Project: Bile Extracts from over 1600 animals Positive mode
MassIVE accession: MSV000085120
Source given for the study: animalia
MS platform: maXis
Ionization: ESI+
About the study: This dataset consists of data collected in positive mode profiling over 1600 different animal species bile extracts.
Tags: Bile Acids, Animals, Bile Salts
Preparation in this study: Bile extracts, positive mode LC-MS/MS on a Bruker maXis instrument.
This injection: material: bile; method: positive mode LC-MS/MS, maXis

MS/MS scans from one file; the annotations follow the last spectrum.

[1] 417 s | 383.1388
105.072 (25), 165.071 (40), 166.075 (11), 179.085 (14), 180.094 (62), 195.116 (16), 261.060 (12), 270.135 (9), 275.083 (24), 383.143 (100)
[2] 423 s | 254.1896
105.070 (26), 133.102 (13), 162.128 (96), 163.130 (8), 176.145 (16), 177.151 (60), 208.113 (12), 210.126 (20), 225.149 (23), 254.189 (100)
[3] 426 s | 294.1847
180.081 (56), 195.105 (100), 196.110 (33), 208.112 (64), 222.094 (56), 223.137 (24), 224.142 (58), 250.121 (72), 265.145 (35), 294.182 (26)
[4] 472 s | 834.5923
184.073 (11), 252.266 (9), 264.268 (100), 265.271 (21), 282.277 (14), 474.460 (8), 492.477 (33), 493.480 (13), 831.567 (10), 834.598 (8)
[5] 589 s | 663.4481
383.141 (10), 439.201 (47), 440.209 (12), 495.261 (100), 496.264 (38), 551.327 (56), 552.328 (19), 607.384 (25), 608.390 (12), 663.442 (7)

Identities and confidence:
1 (383.1388): Ion C22H24O4P+, likely [M+H]+ of C22H23O4P; structure open. Likely class: Organic phosphoric acids and derivatives.
Possible structures for C22H23O4P [M+H]+ (probability): (2,6-dimethylphenyl) bis(2-methylphenyl) phosphate, Cc1ccccc1OP(=O)(Oc1ccccc1C)Oc1c(C)cccc1C: 0.09; Cc1ccccc1OP(=O)(Oc1ccccc1C)Oc1cccc(C)c1C (in silico): 0.03; none of these: 0.88
2 (254.1896): Ion formula C18H24N+; adduct and structure open. Likely class: Benzene and substituted derivatives.
3 (294.1847): Assigned ions: 250.121 C17H16NO+, 224.142 C16H18N+, 208.112 C15H14N+, 180.081 C13H10N+. Best ion formula, uncertain: C20H24NO+.
Possible structures (probability): 9-ethyl-9-[2-methyl-2-(oxiran-2-yl)propyl]carbazol-9-ium, CC[N+]1(CC(C)(C)C2CO2)c2ccccc2-c2ccccc21 as [M]+: 0.19; 1-heptyl-2-methylcarbazol-3-one, CCCCCCCC1=C(C)C(=O)C=C2C1=Nc1ccccc12 as [M+H]+: 0.08; 6-(4-butan-2-ylphenyl)-1-methyl-3,4-dihydroquinolin-2-one, CCC(C)c1ccc(-c2ccc3c(c2)CCC(=O)N3C)cc1 as [M+H]+: 0.07; 3-butyl-1-(4-methylphenyl)-3,4-dihydroquinolin-2-one, CCCCC1Cc2ccccc2N(c2ccc(C)cc2)C1=O as [M+H]+: 0.03; none of these: 0.63
4 (834.5923): Assigned ions: 492.477 C32H62NO2+, 264.268 C18H34N+. Ion C44H84NO13+, likely [M+H]+ of C44H83NO13; structure open. Likely class: Sphingolipids.
5 (663.4481): Fragment formulas: 551.327 C34H48O4P+, 495.261 C30H40O4P+, 439.201 C26H32O4P+. Ion formula C42H64O4P+; adduct and structure open. Likely class: Organic phosphoric acids and derivatives.
